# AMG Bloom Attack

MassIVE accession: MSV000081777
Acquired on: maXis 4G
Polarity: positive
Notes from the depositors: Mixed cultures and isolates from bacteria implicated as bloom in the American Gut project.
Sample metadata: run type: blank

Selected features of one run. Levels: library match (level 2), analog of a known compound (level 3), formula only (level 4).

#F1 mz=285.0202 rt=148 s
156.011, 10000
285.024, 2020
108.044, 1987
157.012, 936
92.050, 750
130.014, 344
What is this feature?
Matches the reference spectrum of Sulfachloropyridazine. Formula C10H9ClN4O2S, ion [M+H]+, structure Nc1ccc(S(=O)(=O)Nc2ccc(Cl)nn2)cc1. Could also be Sulfaclozine (Nc1ccc(S(=O)(=O)Nc2cncc(Cl)n2)cc1).
Annotated peaks: m/z 156.011 C6H6NO2S+ loss of C4H4ClN3; m/z 108.044 C6H6NO+ loss of C4H4ClN3OS; m/z 92.050 C6H6N+ loss of C4H4ClN3O2S

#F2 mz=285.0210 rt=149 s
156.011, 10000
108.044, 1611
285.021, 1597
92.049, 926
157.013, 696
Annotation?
C10H9ClN4O2S, seen as [M+H]+; assigned to Sulfachloropyridazine, Nc1ccc(S(=O)(=O)Nc2ccc(Cl)nn2)cc1. (p = 0.90).
Ranked candidates for C10H9ClN4O2S [M+H]+: Sulfachloropyridazine, Nc1ccc(S(=O)(=O)Nc2ccc(Cl)nn2)cc1, p=90%; Sulfaclozine, Nc1ccc(S(=O)(=O)Nc2cncc(Cl)n2)cc1, p=4%; none of these, p=6%
Annotated peaks: m/z 285.021 C10H10ClN4O2S+ (precursor); m/z 156.011 C6H6NO2S+ (piece *S(=O)(=O)c1ccc(N)cc1); m/z 108.044 C6H6NO+ loss of C4H4ClN3OS; m/z 92.049 C6H6N+ (piece *c1ccc(N)cc1)

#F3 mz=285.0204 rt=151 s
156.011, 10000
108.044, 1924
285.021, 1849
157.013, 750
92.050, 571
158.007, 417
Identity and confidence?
C10H9ClN4O2S, seen as [M+H]+; assigned to Sulfachloropyridazine, Nc1ccc(S(=O)(=O)Nc2ccc(Cl)nn2)cc1. Class: Benzene and substituted derivatives. (p = 0.91).
Ranked candidates for C10H9ClN4O2S [M+H]+: Sulfachloropyridazine, Nc1ccc(S(=O)(=O)Nc2ccc(Cl)nn2)cc1, p=91%; Sulfaclozine, Nc1ccc(S(=O)(=O)Nc2cncc(Cl)n2)cc1, p=4%; none of these, p=5%
Annotated peaks: m/z 285.021 C10H10ClN4O2S+ (precursor); m/z 156.011 C6H6NO2S+ (piece *S(=O)(=O)c1ccc(N)cc1); m/z 108.044 C6H6NO+ loss of C4H4ClN3OS; m/z 92.050 C6H6N+ (piece *c1ccc(N)cc1)

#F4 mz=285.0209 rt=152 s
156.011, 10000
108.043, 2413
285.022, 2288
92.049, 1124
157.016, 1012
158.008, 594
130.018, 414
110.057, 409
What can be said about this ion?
Sulfachloropyridazine, C10H9ClN4O2S, [M+H]+, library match (level 2). SMILES c1(N)ccc(S(=O)(=O)Nc2ccc(Cl)nn2)cc1 Ambiguous: Sulfaclozine (Nc1ccc(S(=O)(=O)Nc2cncc(Cl)n2)cc1) fits too.
Annotated peaks: m/z 285.022 C10H10ClN4O2S+ (precursor); m/z 156.011 C6H6NO2S+ loss of C4H4ClN3; m/z 108.043 C6H6NO+ loss of C4H4ClN3OS; m/z 92.049 C6H6N+ loss of C4H4ClN3O2S

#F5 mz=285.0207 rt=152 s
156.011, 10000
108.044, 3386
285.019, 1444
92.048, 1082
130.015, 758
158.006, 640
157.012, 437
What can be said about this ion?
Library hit: Sulfachloropyridazine; C10H9ClN4O2S; [M+H]+; c1cc(N)ccc1S(=O)(=O)Nc1ccc(Cl)nn1. Could also be Sulfaclozine (Nc1ccc(S(=O)(=O)Nc2cncc(Cl)n2)cc1).
Annotated peaks: m/z 285.019 C10H10ClN4O2S+ (precursor); m/z 156.011 C6H6NO2S+ loss of C4H4ClN3; m/z 108.044 C6H6NO+ loss of C4H4ClN3OS; m/z 92.048 C6H6N+ loss of C4H4ClN3O2S

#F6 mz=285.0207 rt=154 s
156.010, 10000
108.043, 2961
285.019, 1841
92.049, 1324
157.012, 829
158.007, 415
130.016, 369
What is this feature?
Putatively Sulfachloropyridazine (C10H9ClN4O2S, [M+H]+): Nc1ccc(S(=O)(=O)Nc2ccc(Cl)nn2)cc1 The spectrum does not separate it from Sulfaclozine (Nc1ccc(S(=O)(=O)Nc2cncc(Cl)n2)cc1).
Annotated peaks: m/z 285.019 C10H10ClN4O2S+ (precursor); m/z 156.010 C6H6NO2S+ loss of C4H4ClN3; m/z 130.016 C4H5ClN3+ loss of C6H5NO2S; m/z 108.043 C6H6NO+ loss of C4H4ClN3OS; m/z 92.049 C6H6N+ loss of C4H4ClN3O2S

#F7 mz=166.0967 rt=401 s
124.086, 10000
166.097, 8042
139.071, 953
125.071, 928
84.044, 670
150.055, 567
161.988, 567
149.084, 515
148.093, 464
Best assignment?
Ion C8H12N3O+, likely [M+H]+ of C8H11N3O; structure open. Class: Organonitrogen compounds. (p = 0.96).
Ranked candidates for C8H11N3O [M+H]+: N-(4,6-dimethylpyrimidin-2-yl)acetamide, CC(=O)Nc1nc(C)cc(C)n1, p=5%; N-(2,5-dimethylpyrimidin-4-yl)acetamide, CC(=O)Nc1nc(C)ncc1C (in silico), p=5%; none of these, p=90%
Annotated peaks: m/z 166.097 C8H12N3O+ (precursor); m/z 125.071 C6H9N2O+ loss of C2H3N; m/z 124.086 C6H10N3+ loss of C2H2O; m/z 84.044 C4H6NO+ loss of C4H6N2

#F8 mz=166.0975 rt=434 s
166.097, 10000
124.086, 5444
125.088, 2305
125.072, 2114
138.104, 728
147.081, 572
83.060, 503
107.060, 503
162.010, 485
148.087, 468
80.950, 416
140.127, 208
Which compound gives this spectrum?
The ion is C8H12N3O+. (p = 0.99).
Annotated peaks: m/z 166.097 C8H12N3O+ (precursor); m/z 148.087 C8H10N3+ loss of H2O; m/z 125.072 C6H9N2O+ loss of C2H3N; m/z 124.086 C6H10N3+ loss of C2H2O; m/z 107.060 C6H7N2+ loss of C2H5NO; m/z 83.060 C4H7N2+ loss of C4H5NO

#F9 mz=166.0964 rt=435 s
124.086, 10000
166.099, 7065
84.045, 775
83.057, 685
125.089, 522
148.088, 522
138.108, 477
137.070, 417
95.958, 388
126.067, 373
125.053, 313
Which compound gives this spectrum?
Ion C8H12N3O+, likely [M+H]+ of C8H11N3O; structure open. Class: Organonitrogen compounds. (p = 0.96).
Ranked candidates for C8H11N3O [M+H]+: N-(4,6-dimethylpyrimidin-2-yl)acetamide, CC(=O)Nc1nc(C)cc(C)n1, p=5%; N-(2,5-dimethylpyrimidin-4-yl)acetamide, CC(=O)Nc1nc(C)ncc1C (in silico), p=5%; none of these, p=90%
Annotated peaks: m/z 166.099 C8H12N3O+ (precursor); m/z 148.088 C8H10N3+ loss of H2O; m/z 137.070 C7H9N2O+ loss of CH3N; m/z 124.086 C6H10N3+ loss of C2H2O; m/z 84.045 C4H6NO+ loss of C4H6N2

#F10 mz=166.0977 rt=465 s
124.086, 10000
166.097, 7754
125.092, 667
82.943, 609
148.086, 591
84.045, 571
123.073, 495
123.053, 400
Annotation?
Ion C8H12N3O+, likely [M+H]+ of C8H11N3O; structure open. Class: Organonitrogen compounds. (p = 0.97).
Ranked candidates for C8H11N3O [M+H]+: N-(4,6-dimethylpyrimidin-2-yl)acetamide, CC(=O)Nc1nc(C)cc(C)n1, p=5%; N-(2,5-dimethylpyrimidin-4-yl)acetamide, CC(=O)Nc1nc(C)ncc1C (in silico), p=5%; none of these, p=90%
Annotated peaks: m/z 166.097 C8H12N3O+ (precursor); m/z 148.086 C8H10N3+ loss of H2O; m/z 124.086 C6H10N3+ loss of C2H2O; m/z 84.045 C4H6NO+ loss of C4H6N2

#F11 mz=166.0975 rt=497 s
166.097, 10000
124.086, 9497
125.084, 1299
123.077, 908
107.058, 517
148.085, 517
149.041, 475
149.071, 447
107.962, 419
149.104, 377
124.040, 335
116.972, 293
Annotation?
Ion C8H12N3O+, likely [M+H]+ of C8H11N3O; structure open. (p = 0.94).
Ranked candidates for C8H11N3O [M+H]+: N-(2,5-dimethylpyrimidin-4-yl)acetamide, CC(=O)Nc1nc(C)ncc1C (in silico), p=8%; N-(2,6-dimethylpyrimidin-4-yl)acetamide, CC(=O)Nc1cc(C)nc(C)n1 (in silico), p=6%; N-(4,6-dimethylpyrimidin-2-yl)acetamide, CC(=O)Nc1nc(C)cc(C)n1, p=6%; none of these, p=80%
Annotated peaks: m/z 166.097 C8H12N3O+ (precursor); m/z 149.071 C8H9N2O+ loss of NH3; m/z 148.085 C8H10N3+ loss of H2O; m/z 124.086 C6H10N3+ loss of C2H2O

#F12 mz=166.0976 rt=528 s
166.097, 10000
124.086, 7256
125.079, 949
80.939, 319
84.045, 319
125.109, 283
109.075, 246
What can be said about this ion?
Ion C8H12N3O+, likely [M+H]+ of C8H11N3O; structure open. (p = 0.95).
Ranked candidates for C8H11N3O [M+H]+: N-(4,6-dimethylpyrimidin-2-yl)acetamide, CC(=O)Nc1nc(C)cc(C)n1, p=5%; N-(2,5-dimethylpyrimidin-4-yl)acetamide, CC(=O)Nc1nc(C)ncc1C (in silico), p=5%; none of these, p=90%
Annotated peaks: m/z 166.097 C8H12N3O+ (precursor); m/z 124.086 C6H10N3+ loss of C2H2O; m/z 84.045 C4H6NO+ loss of C4H6N2

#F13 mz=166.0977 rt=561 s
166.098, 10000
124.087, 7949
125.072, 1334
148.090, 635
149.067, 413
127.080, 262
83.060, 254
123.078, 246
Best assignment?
Ion C8H12N3O+, likely [M+H]+ of C8H11N3O; structure open. (p = 0.96).
Ranked candidates for C8H11N3O [M+H]+: N-(4,6-dimethylpyrimidin-2-yl)acetamide, CC(=O)Nc1nc(C)cc(C)n1, p=5%; N-(2,5-dimethylpyrimidin-4-yl)acetamide, CC(=O)Nc1nc(C)ncc1C (in silico), p=5%; none of these, p=90%
Annotated peaks: m/z 166.098 C8H12N3O+ (precursor); m/z 125.072 C6H9N2O+ loss of C2H3N; m/z 124.087 C6H10N3+ loss of C2H2O

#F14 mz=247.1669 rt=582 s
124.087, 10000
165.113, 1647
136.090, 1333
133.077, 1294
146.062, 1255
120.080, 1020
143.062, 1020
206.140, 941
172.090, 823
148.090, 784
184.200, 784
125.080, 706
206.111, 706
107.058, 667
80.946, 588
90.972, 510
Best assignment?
The ion is C12H19N6+. (p = 0.91).
Annotated peaks: m/z 206.140 C10H16N5+ loss of C2H3N; m/z 165.113 C8H13N4+ loss of C4H6N2; m/z 133.077 C8H9N2+ loss of C4H10N4; m/z 124.087 C6H10N3+ loss of C6H9N3; m/z 120.080 C8H10N+ loss of C4H9N5

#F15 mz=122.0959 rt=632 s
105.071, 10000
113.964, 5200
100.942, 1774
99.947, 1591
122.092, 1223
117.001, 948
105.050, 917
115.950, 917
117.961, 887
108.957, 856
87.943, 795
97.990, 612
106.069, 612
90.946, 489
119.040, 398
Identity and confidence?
The ion is C8H12N+. (p = 0.98).
Annotated peaks: m/z 105.071 C8H9+ loss of NH3

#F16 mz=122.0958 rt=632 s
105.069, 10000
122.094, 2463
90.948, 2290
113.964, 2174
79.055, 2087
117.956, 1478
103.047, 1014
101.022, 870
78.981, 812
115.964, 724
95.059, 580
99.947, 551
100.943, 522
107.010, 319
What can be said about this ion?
The ion is C8H12N+. Class: Benzene and substituted derivatives. (p = 0.98).
Annotated peaks: m/z 105.069 C8H9+ loss of NH3; m/z 79.055 C6H7+ loss of C2H5N

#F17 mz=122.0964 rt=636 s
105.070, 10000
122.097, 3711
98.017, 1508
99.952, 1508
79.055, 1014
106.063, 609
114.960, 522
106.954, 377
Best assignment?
The ion is C8H12N+. Class: Benzene and substituted derivatives. (p = 1.00).
Annotated peaks: m/z 122.097 C8H12N+ (precursor); m/z 106.063 C7H8N+ loss of CH4; m/z 105.070 C8H9+ loss of NH3; m/z 79.055 C6H7+ loss of C2H5N

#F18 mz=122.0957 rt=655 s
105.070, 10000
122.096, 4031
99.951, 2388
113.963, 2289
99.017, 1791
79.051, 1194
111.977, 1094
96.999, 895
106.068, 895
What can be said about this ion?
The ion is C8H12N+. (p = 0.98).
Annotated peaks: m/z 122.096 C8H12N+ (precursor); m/z 105.070 C8H9+ loss of NH3

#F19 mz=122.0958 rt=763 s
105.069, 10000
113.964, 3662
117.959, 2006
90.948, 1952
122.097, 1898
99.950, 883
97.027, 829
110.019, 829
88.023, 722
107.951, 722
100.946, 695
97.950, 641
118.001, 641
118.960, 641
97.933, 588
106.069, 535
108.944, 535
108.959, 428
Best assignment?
The ion is C8H12N+. (p = 0.98).
Annotated peaks: m/z 122.097 C8H12N+ (precursor); m/z 105.069 C8H9+ loss of NH3

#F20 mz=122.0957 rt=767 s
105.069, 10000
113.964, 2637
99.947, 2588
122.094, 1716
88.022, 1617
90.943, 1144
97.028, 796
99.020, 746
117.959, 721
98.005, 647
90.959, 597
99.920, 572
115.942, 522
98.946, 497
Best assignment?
The ion is C8H12N+. (p = 0.98).
Annotated peaks: m/z 105.069 C8H9+ loss of NH3

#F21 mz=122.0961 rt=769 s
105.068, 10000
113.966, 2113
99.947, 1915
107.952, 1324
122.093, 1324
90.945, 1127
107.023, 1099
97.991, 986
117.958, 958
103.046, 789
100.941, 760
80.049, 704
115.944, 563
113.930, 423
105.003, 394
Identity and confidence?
The ion is C8H12N+. (p = 0.98).
Annotated peaks: m/z 105.068 C8H9+ loss of NH3; m/z 80.049 C5H6N+ loss of C3H6

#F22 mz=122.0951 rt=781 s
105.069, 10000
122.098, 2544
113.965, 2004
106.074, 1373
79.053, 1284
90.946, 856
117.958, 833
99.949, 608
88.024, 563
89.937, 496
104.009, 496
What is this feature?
The ion is C8H12N+. (p = 0.98).
Annotated peaks: m/z 122.098 C8H12N+ (precursor); m/z 105.069 C8H9+ loss of NH3; m/z 79.053 C6H7+ loss of C2H5N
